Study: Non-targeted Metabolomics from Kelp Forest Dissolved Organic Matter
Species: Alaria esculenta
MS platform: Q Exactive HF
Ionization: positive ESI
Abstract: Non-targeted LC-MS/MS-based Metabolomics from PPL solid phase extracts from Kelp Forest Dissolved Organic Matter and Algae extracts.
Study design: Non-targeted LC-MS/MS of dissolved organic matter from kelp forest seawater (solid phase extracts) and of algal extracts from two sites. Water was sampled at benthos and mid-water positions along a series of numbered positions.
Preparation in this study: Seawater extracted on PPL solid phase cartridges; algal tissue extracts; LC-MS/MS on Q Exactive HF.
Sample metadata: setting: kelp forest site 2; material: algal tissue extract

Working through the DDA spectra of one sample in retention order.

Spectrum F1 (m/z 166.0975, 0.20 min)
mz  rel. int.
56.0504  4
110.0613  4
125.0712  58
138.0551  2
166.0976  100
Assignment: Composition C8H12N3O+; not identified further. (p = 0.98).
Peak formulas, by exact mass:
  166.0976: precursor
  125.0712: C6H9N2O+ (loss of C2H3N)
  110.0613: C6H8NO+ (loss of C2H4N2)
  56.0504: C3H6N+

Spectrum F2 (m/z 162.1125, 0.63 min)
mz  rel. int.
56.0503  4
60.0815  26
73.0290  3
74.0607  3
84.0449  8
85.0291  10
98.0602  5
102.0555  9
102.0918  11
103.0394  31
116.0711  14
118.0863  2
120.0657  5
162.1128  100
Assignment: Composition C7H16NO3+; not identified further. Class: Organonitrogen compounds. (p = 1.00).
Peak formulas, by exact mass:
  162.1128: precursor
  120.0657: C4H10NO3+ (loss of C3H6)
  118.0863: C5H12NO2+ (loss of C2H4O)
  116.0711: C5H10NO2+ (loss of C2H6O)
  103.0394: C4H7O3+ (loss of C3H9N)
  102.0918: C5H12NO+ (loss of C2H4O2)
  102.0555: C4H8NO2+ (loss of C3H8O)
  98.0602: C5H8NO+ (loss of C2H8O2)
  85.0291: C4H5O2+ (loss of C3H11NO)
  84.0449: C4H6NO+ (loss of C3H10O2)
  74.0607: C3H8NO+ (loss of C4H8O2)
  73.0290: C3H5O2+ (loss of C4H11NO)
  60.0815: C3H10N+
  56.0503: C3H6N+

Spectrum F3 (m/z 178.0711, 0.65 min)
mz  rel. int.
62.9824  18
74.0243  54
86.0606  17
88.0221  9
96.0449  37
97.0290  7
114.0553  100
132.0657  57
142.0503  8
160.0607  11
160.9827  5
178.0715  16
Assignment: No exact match. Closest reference: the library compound, CC(O)CNC(CO)C(=O)O ([M+H]+ 164.0917), shifted by +13.9793 (+O -H2). (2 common, 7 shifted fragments) Ion C6H12NO5+, neutral C6H11NO5. Treat the relationship as a lead only.
Peak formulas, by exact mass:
  178.0715: precursor
  160.0607: C6H10NO4+ (loss of H2O)
  142.0503: C6H8NO3+ (loss of 2 H2O)
  132.0657: C5H10NO3+ (loss of CH2O2)
  114.0553: C5H8NO2+ (loss of CH2O2 + H2O)
  96.0449: C5H6NO+ (loss of CH6O4)
  86.0606: C4H8NO+ (loss of C2H4O4)
  74.0243: C2H4NO2+

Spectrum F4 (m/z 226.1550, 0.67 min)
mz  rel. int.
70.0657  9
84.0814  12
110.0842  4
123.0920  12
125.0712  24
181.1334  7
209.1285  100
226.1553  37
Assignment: Ion C11H20N3O2+, likely [M+H]+ of C11H19N3O2; structure open. Class: Carboxylic acids and derivatives. (p = 0.81).
Chance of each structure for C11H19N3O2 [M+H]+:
  NCCCCC1NC(=O)C2CCCN2C1=O (30%)
  other (70%)
Peak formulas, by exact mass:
  226.1553: precursor
  209.1285: C11H17N2O2+ (loss of NH3)
  181.1334: C10H17N2O+ (loss of CH3NO)
  125.0712: C6H9N2O+
  123.0920: C7H11N2+
  84.0814: C5H10N+
  70.0657: C4H8N+

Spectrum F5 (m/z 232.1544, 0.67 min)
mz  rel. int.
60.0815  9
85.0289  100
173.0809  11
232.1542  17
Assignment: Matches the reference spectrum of CAR 4:0: C11H22NO4, ion [M]+. The spectrum gives chain length, not branching or attachment site. Compound class: acylcarnitine.
Peak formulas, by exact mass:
  232.1542: precursor
  173.0809: C8H13O4+ (loss of C3H9N)
  85.0289: C4H5O2+
  60.0815: C3H10N+

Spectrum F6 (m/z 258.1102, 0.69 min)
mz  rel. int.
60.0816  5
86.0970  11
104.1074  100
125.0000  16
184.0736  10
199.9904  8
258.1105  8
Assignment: Level 2: Glycero-3-phosphocholine | C8H21NO6P | [M]+ | C[N+](C)(C)CCOP(=O)(O)OCC(O)CO. Compound class: Lipids and lipid-like molecules > Glycerophospholipids.
Peak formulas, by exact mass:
  258.1105: precursor
  184.0736: C5H15NO4P+ (loss of C3H6O2)
  125.0000: C2H6O4P+
  104.1074: C5H14NO+
  86.0970: C5H12N+
  60.0816: C3H10N+

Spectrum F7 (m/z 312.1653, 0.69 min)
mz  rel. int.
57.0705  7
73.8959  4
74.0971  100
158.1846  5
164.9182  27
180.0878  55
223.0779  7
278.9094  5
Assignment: Composition C12H26NO8+; not identified further. This ion alone may not settle the call. (p = 0.91).
Peak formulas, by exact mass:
  180.0878: C6H14NO5+
  74.0971: C4H12N+
  57.0705: C4H9+

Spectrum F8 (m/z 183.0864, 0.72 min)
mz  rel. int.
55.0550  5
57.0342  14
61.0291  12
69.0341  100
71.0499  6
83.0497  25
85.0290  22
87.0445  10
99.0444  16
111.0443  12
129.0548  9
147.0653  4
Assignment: C6H14O6, [M+H]+: Mannitol or an isomer (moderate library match). OCC(O)C(O)C(O)C(O)CO. (Organooxygen compounds).
Peak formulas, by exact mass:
  147.0653: C6H11O4+ (loss of 2 H2O)
  129.0548: C6H9O3+ (loss of 3 H2O)
  111.0443: C6H7O2+ (loss of H8O4)
  99.0444: C5H7O2+ (loss of CH8O4)
  87.0445: C4H7O2+ (loss of C2H8O4)
  85.0290: C4H5O2+ (loss of C2H10O4)
  83.0497: C5H7O+
  71.0499: C4H7O+
  69.0341: C4H5O+
  61.0291: C2H5O2+
  57.0342: C3H5O+
  55.0550: C4H7+

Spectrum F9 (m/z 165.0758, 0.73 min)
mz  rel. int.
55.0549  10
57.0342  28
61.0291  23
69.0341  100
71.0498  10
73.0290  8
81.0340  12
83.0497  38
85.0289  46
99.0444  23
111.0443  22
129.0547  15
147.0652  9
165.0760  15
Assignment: Composition C6H13O5+; not identified further. Class: Organooxygen compounds. (p = 1.00).
Peak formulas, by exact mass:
  165.0760: precursor
  147.0652: C6H11O4+ (loss of H2O)
  129.0547: C6H9O3+ (loss of 2 H2O)
  111.0443: C6H7O2+ (loss of 3 H2O)
  99.0444: C5H7O2+ (loss of CH6O3)
  85.0289: C4H5O2+ (loss of C2H8O3)
  83.0497: C5H7O+ (loss of CH6O4)
  81.0340: C5H5O+ (loss of CH8O4)
  73.0290: C3H5O2+ (loss of C3H8O3)
  71.0498: C4H7O+ (loss of C2H6O4)
  69.0341: C4H5O+ (loss of C2H8O4)
  61.0291: C2H5O2+
  57.0342: C3H5O+
  55.0549: C4H7+

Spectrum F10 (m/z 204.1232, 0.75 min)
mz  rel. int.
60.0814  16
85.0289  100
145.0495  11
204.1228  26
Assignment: Composition C9H18NO4+; not identified further. Class: Carboxylic acids and derivatives. (p = 1.00).
Peak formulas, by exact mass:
  204.1228: precursor
  145.0495: C6H9O4+ (loss of C3H9N)
  85.0289: C4H5O2+
  60.0814: C3H10N+

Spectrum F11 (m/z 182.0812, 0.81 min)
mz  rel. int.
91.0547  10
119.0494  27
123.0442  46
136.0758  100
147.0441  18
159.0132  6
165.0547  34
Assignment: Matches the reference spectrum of Tyrosine. Formula C9H11NO3, ion [M+H]+, structure c1cc(CC(N)C(=O)O)ccc1O. Compound class: Organic acids and derivatives / Carboxylic acids and derivatives.
Peak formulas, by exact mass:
  165.0547: C9H9O3+ (loss of NH3)
  147.0441: C9H7O2+ (loss of H2O + NH3)
  136.0758: C8H10NO+ (loss of CH2O2)
  123.0442: C7H7O2+ (loss of C2H5NO)
  119.0494: C8H7O+ (loss of CH5NO2)
  91.0547: C7H7+ (loss of C2H5NO3)

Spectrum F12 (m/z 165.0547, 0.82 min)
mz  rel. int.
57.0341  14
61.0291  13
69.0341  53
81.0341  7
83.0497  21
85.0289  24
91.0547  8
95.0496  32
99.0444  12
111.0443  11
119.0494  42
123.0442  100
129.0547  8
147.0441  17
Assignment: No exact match. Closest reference: Vanillin, COc1cc(C=O)ccc1O ([M+H]+ 153.0546), shifted by +12.0000 (+C). 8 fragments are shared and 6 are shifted. Formula C9H8O3, [M+H]+. The formula is firmer than the structure. Possibly an in-source product of F11.
Peak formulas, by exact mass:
  147.0441: C9H7O2+ (loss of H2O)
  123.0442: C7H7O2+ (loss of C2H2O)
  119.0494: C8H7O+ (loss of CH2O2)
  111.0443: C6H7O2+ (loss of C3H2O)
  99.0444: C5H7O2+ (loss of C4H2O)
  95.0496: C6H7O+ (loss of C3H2O2)
  91.0547: C7H7+ (loss of C2H2O3)
  85.0289: C4H5O2+ (loss of C5H4O)
  83.0497: C5H7O+ (loss of C4H2O2)
  81.0341: C5H5O+ (loss of C4H4O2)
  69.0341: C4H5O+ (loss of C5H4O2)
  61.0291: C2H5O2+
  57.0341: C3H5O+
